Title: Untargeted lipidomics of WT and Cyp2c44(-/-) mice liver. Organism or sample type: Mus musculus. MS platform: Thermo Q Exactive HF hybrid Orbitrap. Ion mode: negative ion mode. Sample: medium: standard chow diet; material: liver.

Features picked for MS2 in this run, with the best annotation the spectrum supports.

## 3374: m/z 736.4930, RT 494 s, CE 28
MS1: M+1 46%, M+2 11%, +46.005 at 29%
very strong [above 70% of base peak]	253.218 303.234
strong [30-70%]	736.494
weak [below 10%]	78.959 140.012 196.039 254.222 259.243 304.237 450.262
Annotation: Fragments are those of a phosphatidylethanolamine. Mass fits PE 16:1_20:4, C41H72NO8P, as [M-H]-. Double-bond positions are not determined.
Fragment ions: 736.494 C41H71NO8P- (precursor); 450.262 C21H41NO7P-; 303.234 C20H31O2-; 259.243 C19H31-; 253.218 C16H29O2-; 196.039 C5H11NO5P-; 140.012 C2H7NO4P-; 78.959 O3P-

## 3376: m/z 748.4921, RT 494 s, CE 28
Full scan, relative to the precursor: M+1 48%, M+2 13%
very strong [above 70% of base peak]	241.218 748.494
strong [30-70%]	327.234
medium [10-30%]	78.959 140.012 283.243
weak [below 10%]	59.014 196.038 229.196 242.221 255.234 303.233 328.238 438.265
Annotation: [M-H]- of PE 15:0_22:6, C42H72NO8P (rule-based lipid annotation).
Fragment ions: 748.494 C42H71NO8P- (precursor); 327.234 C22H31O2-; 303.233 C20H31O2-; 283.243 C21H31-; 255.234 C16H31O2-; 241.218 C15H29O2-; 229.196 C17H25-; 196.038 C5H11NO5P-; 140.012 C2H7NO4P-; 78.959 O3P-; 59.014 C2H3O2-

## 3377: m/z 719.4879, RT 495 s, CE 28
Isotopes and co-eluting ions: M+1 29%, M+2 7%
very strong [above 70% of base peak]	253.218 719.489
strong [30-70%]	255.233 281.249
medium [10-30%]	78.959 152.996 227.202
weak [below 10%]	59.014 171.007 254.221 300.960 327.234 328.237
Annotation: Lipid: PG 32:1 (C38H73O10P, [M-H]-).
Fragment ions: 719.489 C38H72O10P- (precursor); 327.234 C22H31O2-; 281.249 C18H33O2-; 255.233 C16H31O2-; 253.218 C16H29O2-; 227.202 C14H27O2-; 171.007 C3H8O6P-; 152.996 C3H6O5P-; 78.959 O3P-; 59.014 C2H3O2-

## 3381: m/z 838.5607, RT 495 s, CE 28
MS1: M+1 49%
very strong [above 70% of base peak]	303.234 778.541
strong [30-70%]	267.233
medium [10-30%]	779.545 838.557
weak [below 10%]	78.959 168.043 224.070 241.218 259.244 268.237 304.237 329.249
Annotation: PC 17:1_20:4, C45H80NO8P, [M+HCOO]-; phosphatidylcholine by its class-specific fragments.
Fragment ions: 838.557 C46H81NO10P- (precursor); 778.541 C44H77NO8P-; 329.249 C22H33O2-; 303.234 C20H31O2-; 267.233 C17H31O2-; 259.244 C19H31-; 241.218 C15H29O2-; 224.070 C7H15NO5P-; 168.043 C4H11NO4P-; 78.959 O3P-

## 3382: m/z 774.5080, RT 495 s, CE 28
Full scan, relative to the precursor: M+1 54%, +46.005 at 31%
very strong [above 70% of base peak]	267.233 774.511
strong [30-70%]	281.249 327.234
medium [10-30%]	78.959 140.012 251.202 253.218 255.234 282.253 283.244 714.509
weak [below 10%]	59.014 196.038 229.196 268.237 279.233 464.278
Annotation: [M-H]- of PE 17:1_22:6, C44H74NO8P (rule-based lipid annotation).
Fragment ions: 774.511 C44H73NO8P- (precursor); 464.278 C22H43NO7P-; 327.234 C22H31O2-; 283.244 C21H31-; 281.249 C18H33O2-; 279.233 C18H31O2-; 267.233 C17H31O2-; 255.234 C16H31O2-; 253.218 C16H29O2-; 251.202 C16H27O2-; 229.196 C17H25-; 196.038 C5H11NO5P-; 140.012 C2H7NO4P-; 78.959 O3P-; 59.014 C2H3O2-

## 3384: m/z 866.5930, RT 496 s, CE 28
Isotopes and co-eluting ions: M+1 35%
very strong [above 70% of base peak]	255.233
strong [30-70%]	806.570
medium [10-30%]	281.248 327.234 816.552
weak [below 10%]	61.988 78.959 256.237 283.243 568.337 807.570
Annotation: C48H85NO10P-; most likely C47H84NO8P as [M+HCOO]-. No structure assigned.
Fragment ions: 816.552 C47H79NO8P-; 806.570 C46H81NO8P-; 327.234 C22H31O2-; 283.243 C21H31-; 281.248 C18H33O2-; 255.233 C16H31O2-; 78.959 O3P-

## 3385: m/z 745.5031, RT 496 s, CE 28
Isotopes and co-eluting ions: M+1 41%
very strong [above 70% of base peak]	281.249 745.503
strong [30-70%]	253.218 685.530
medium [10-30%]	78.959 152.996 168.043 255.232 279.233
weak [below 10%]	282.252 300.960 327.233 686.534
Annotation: phosphatidylglycerol (or its isomer BMP); PG 16:1_18:1; C40H75O10P; [M-H]-.
Fragment ions: 745.503 C40H74O10P- (precursor); 327.233 C22H31O2-; 281.249 C18H33O2-; 279.233 C18H31O2-; 253.218 C16H29O2-; 168.043 C8H8O4-•; 152.996 C3H6O5P-; 78.959 O3P-

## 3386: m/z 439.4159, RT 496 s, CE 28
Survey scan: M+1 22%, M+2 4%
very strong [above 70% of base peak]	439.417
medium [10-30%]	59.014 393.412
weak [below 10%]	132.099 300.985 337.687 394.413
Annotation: The ion is C28H55O3-.
Fragment ions: 439.417 C28H55O3- (precursor); 393.412 C27H53O-; 59.014 C2H3O2-

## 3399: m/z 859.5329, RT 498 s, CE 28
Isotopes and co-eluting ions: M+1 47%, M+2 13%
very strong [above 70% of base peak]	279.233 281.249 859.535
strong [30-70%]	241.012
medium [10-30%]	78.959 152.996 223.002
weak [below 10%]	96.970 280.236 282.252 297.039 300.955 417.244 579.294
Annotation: PI 18:1_18:2, C45H81O13P, [M-H]-; phosphatidylinositol by its class-specific fragments.
Fragment ions: 859.535 C45H80O13P- (precursor); 579.294 C27H48O11P-; 417.244 C28H33O3-; 297.039 C9H14O9P-; 281.249 C18H33O2-; 279.233 C18H31O2-; 241.012 C6H10O8P-; 223.002 C6H8O7P-; 152.996 C3H6O5P-; 96.970 H2O4P-; 78.959 O3P-

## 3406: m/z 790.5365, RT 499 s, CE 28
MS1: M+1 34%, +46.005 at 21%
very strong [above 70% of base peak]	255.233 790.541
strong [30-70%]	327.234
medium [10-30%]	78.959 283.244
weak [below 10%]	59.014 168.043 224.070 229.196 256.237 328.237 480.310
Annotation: The ion is C45H77NO8P-. Class: Glycerophospholipids.
Fragment ions: 790.541 C45H77NO8P- (precursor); 480.310 C23H47NO7P-; 327.234 C22H31O2-; 283.244 C21H31-; 255.233 C16H31O2-; 229.196 C17H25-; 224.070 C7H15NO5P-; 168.043 C4H11NO4P-; 78.959 O3P-; 59.014 C2H3O2-

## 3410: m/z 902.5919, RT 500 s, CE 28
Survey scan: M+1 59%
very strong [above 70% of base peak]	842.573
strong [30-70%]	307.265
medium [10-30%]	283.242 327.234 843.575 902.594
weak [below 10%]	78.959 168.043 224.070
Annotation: Fragments are those of a phosphatidylcholine. Mass fits PC 20:2_22:6, C50H84NO8P, as [M+HCOO]-.
Fragment ions: 902.594 C51H85NO10P- (precursor); 842.573 C49H81NO8P-; 327.234 C22H31O2-; 307.265 C20H35O2-; 224.070 C7H15NO5P-; 168.043 C4H11NO4P-; 78.959 O3P-

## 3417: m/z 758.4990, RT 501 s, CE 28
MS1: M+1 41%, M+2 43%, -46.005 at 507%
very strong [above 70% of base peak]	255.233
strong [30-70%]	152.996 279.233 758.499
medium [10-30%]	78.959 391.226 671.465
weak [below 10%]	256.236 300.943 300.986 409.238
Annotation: Lipid: PS 16:0_18:2 (C40H74NO10P, [M-H]-).
Fragment ions: 758.499 C40H73NO10P- (precursor); 671.465 C37H68O8P-; 391.226 C19H36O6P-; 279.233 C18H31O2-; 255.233 C16H31O2-; 152.996 C3H6O5P-; 78.959 O3P-

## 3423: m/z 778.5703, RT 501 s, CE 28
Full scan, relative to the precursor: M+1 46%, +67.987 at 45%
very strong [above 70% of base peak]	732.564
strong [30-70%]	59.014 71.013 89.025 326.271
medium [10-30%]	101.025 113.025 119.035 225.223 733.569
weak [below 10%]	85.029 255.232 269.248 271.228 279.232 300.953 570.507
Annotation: The ion is C41H80NO12-.
Fragment ions: 732.564 C40H78NO10-; 326.271 C19H36NO3-; 271.228 C16H31O3-; 269.248 C17H33O2-; 255.232 C16H31O2-; 225.223 C15H29O-; 119.035 C4H7O4-; 113.025 C5H5O3-; 101.025 C4H5O3-; 89.025 C3H5O3-; 85.029 C4H5O2-; 71.013 C3H3O2-; 59.014 C2H3O2-

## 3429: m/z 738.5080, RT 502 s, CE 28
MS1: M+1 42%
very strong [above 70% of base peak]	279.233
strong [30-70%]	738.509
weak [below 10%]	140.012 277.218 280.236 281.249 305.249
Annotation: Head-group and chain ions give phosphatidylethanolamine: PE 18:2_18:2, C41H74NO8P, [M-H]-.
Fragment ions: 738.509 C41H73NO8P- (precursor); 305.249 C20H33O2-; 281.249 C18H33O2-; 279.233 C18H31O2-; 277.218 C18H29O2-; 140.012 C2H7NO4P-

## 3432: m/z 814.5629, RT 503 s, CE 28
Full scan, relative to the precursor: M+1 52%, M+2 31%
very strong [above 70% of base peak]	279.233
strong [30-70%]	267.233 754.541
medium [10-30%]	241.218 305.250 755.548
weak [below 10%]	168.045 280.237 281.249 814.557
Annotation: [M+HCOO]- of PC 17:1_18:2, C43H80NO8P (rule-based lipid annotation).
Fragment ions: 814.557 C44H81NO10P- (precursor); 755.548 C42H78NO8P-•; 754.541 C42H77NO8P-; 305.250 C20H33O2-; 281.249 C18H33O2-; 279.233 C18H31O2-; 267.233 C17H31O2-; 241.218 C15H29O2-

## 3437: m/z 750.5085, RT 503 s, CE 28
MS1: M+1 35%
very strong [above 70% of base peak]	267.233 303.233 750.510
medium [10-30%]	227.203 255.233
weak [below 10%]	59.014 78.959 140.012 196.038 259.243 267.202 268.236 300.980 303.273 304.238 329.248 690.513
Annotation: Fragments are those of a phosphatidylethanolamine. Mass fits PE 17:1_20:4, C42H74NO8P, as [M-H]-.
Fragment ions: 750.510 C42H73NO8P- (precursor); 329.248 C22H33O2-; 303.233 C20H31O2-; 267.233 C17H31O2-; 259.243 C19H31-; 255.233 C16H31O2-; 196.038 C5H11NO5P-; 140.012 C2H7NO4P-; 78.959 O3P-; 59.014 C2H3O2-

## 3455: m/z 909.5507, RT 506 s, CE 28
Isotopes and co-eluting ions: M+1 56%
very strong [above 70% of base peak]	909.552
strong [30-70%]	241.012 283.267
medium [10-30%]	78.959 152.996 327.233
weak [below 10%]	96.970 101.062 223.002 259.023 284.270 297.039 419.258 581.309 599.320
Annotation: Head-group and chain ions give phosphatidylinositol: PI 18:0_22:6, C49H83O13P, [M-H]-. Double-bond positions are not determined.
Fragment ions: 909.552 C49H82O13P- (precursor); 599.320 C27H52O12P-; 581.309 C27H50O11P-; 419.258 C21H40O6P-; 327.233 C22H31O2-; 297.039 C9H14O9P-; 259.023 C6H12O9P-; 241.012 C6H10O8P-; 223.002 C6H8O7P-; 152.996 C3H6O5P-; 96.970 H2O4P-; 78.959 O3P-

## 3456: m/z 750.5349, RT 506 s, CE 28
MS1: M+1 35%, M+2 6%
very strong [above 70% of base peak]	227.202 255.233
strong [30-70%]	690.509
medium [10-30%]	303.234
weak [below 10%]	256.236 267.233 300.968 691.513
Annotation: C39H77NO10P-; most likely C38H76NO8P as [M+HCOO]-. No structure assigned.
Fragment ions: 690.509 C37H73NO8P-; 303.234 C20H31O2-; 267.233 C17H31O2-; 255.233 C16H31O2-; 227.202 C14H27O2-

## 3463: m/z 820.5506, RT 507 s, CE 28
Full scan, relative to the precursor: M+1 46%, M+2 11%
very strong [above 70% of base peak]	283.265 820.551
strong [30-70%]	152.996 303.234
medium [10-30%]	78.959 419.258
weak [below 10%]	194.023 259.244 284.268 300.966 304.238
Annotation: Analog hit: *NCCOP(=O)(O)OCC(O)CO* with * = 2 chains, 38:6 in total | [M-H]- | delta +58.0419 | +C3H6O. (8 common, 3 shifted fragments) That gives C46H80NO9P ([M-H]-). Treat the relationship as a lead only.
Fragment ions: 820.551 C46H79NO9P- (precursor); 303.234 C20H31O2-; 283.265 C18H35O2-; 259.244 C19H31-; 194.023 C5H9NO5P-; 152.996 C3H6O5P-; 78.959 O3P-

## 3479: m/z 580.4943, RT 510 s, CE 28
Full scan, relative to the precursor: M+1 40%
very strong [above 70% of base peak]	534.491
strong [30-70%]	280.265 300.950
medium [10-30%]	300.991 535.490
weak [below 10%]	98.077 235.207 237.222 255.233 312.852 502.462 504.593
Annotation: The ion is C35H66NO5-.
Fragment ions: 534.491 C34H64NO3-; 280.265 C18H34NO-; 255.233 C16H31O2-; 235.207 C16H27O-

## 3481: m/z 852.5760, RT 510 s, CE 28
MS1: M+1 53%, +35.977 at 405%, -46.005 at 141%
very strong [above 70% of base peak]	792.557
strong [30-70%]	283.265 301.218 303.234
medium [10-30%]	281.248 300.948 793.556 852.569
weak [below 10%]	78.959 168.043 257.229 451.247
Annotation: Lipid: PC 38:5 (C46H82NO8P, [M+HCOO]-).
Fragment ions: 852.569 C47H83NO10P- (precursor); 792.557 C45H79NO8P-; 451.247 C21H40O8P-; 303.234 C20H31O2-; 301.218 C20H29O2-; 283.265 C18H35O2-; 281.248 C18H33O2-; 168.043 C4H11NO4P-; 78.959 O3P-

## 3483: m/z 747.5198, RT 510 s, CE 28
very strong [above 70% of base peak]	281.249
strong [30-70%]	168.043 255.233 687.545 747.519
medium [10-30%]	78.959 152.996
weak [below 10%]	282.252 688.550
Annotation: C40H76O10P-; most likely C40H77O10P as [M-H]-. No structure assigned. Class: Glycerophospholipids.
Fragment ions: 747.519 C40H76O10P- (precursor); 281.249 C18H33O2-; 255.233 C16H31O2-; 168.043 C8H8O4-•; 152.996 C3H6O5P-; 78.959 O3P-

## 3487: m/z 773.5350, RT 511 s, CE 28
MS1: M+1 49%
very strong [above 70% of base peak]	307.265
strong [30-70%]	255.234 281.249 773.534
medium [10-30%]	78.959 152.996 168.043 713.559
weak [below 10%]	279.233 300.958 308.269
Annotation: Level 3: PG 36:2 | C42H79O10P | [M-H]-.
Fragment ions: 773.534 C42H78O10P- (precursor); 307.265 C20H35O2-; 281.249 C18H33O2-; 279.233 C18H31O2-; 255.234 C16H31O2-; 168.043 C8H8O4-•; 152.996 C3H6O5P-; 78.959 O3P-

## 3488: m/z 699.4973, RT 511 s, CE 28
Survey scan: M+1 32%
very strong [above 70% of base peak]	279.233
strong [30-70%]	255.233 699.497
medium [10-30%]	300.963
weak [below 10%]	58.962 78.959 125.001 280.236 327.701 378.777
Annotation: C39H72O8P-; most likely C39H73O8P as [M-H]-. No structure assigned. Class: Glycerophospholipids.
Structure candidates for C39H73O8P [M-H]-, most likely first: CCCCCC=CCC=CCCCCCCCC(=O)OCC(COP(=O)(O)OCC)OC(=O)CCCCCCCCCCCCCCC, p=0.30; 1-palmitoyl-2-linoleoyl-glycero-3-phosphoethanol, CCCCCC=CCC=CCCCCCCCC(=O)OC(COC(=O)CCCCCCCCCCCCCCC)COP(=O)(O)OCC, p=0.29; CCCCC=CCC=CCCCCCCCC(=O)OC(COC(=O)CCCCCCCCCCCCCCCC)COP(=O)(O)OCC, p=0.06; CCCCCC=CCC=CCCCCCCCC(=O)OC(COC(=O)C(C)CCCCCCCCCCCCC)COP(=O)(O)OCC, p=0.05; not listed, p=0.30
Fragment ions: 699.497 C39H72O8P- (precursor); 279.233 C18H31O2-; 255.233 C16H31O2-; 125.001 C2H6O4P-; 78.959 O3P-

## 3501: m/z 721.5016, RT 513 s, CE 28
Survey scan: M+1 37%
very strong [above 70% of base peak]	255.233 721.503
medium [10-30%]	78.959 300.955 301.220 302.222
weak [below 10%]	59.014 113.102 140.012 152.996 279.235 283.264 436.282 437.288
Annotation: [M-H]- of PG 16:0_16:0, C38H75O10P (rule-based lipid annotation).
Fragment ions: 721.503 C38H74O10P- (precursor); 283.264 C18H35O2-; 255.233 C16H31O2-; 152.996 C3H6O5P-; 78.959 O3P-; 59.014 C2H3O2-

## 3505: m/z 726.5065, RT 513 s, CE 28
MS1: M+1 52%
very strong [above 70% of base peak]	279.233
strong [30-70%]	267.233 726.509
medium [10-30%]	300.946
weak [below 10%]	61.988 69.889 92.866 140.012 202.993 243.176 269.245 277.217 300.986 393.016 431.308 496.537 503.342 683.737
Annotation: PE 17:1_18:2, C40H74NO8P, [M-H]-; phosphatidylethanolamine by its class-specific fragments.
Fragment ions: 726.509 C40H73NO8P- (precursor); 279.233 C18H31O2-; 277.217 C18H29O2-; 267.233 C17H31O2-; 243.176 C17H23O-; 140.012 C2H7NO4P-

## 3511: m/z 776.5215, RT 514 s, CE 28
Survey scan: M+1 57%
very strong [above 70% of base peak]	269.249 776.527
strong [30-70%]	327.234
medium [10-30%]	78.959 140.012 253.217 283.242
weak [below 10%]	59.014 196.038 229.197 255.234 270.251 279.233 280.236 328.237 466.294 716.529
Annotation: PE 17:0_22:6, C44H76NO8P, [M-H]-; phosphatidylethanolamine by its class-specific fragments. Double-bond positions are not determined.
Fragment ions: 776.527 C44H75NO8P- (precursor); 466.294 C22H45NO7P-; 327.234 C22H31O2-; 283.242 C21H31-; 279.233 C18H31O2-; 269.249 C17H33O2-; 255.234 C16H31O2-; 253.217 C16H29O2-; 229.197 C17H25-; 196.038 C5H11NO5P-; 140.012 C2H7NO4P-; 78.959 O3P-; 59.014 C2H3O2-

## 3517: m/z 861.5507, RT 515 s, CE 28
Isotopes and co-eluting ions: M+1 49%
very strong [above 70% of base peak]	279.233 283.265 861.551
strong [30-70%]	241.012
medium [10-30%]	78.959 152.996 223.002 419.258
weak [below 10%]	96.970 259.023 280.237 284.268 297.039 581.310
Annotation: Level 3: PI 18:0_18:2 | C45H83O13P | [M-H]-. Double-bond positions are not determined.
Fragment ions: 861.551 C45H82O13P- (precursor); 581.310 C27H50O11P-; 297.039 C9H14O9P-; 283.265 C18H35O2-; 279.233 C18H31O2-; 259.023 C6H12O9P-; 241.012 C6H10O8P-; 223.002 C6H8O7P-; 152.996 C3H6O5P-; 96.970 H2O4P-; 78.959 O3P-

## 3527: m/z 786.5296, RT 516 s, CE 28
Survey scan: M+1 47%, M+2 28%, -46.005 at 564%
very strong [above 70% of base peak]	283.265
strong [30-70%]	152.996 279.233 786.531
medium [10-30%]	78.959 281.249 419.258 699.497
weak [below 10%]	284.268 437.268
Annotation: PS 36:2, C42H78NO10P, [M-H]-; phosphatidylserine by its class-specific fragments. Only the total of carbons and double bonds is known.
Fragment ions: 786.531 C42H77NO10P- (precursor); 699.497 C39H72O8P-; 437.268 C21H42O7P-; 419.258 C21H40O6P-; 283.265 C18H35O2-; 281.249 C18H33O2-; 279.233 C18H31O2-; 152.996 C3H6O5P-; 78.959 O3P-
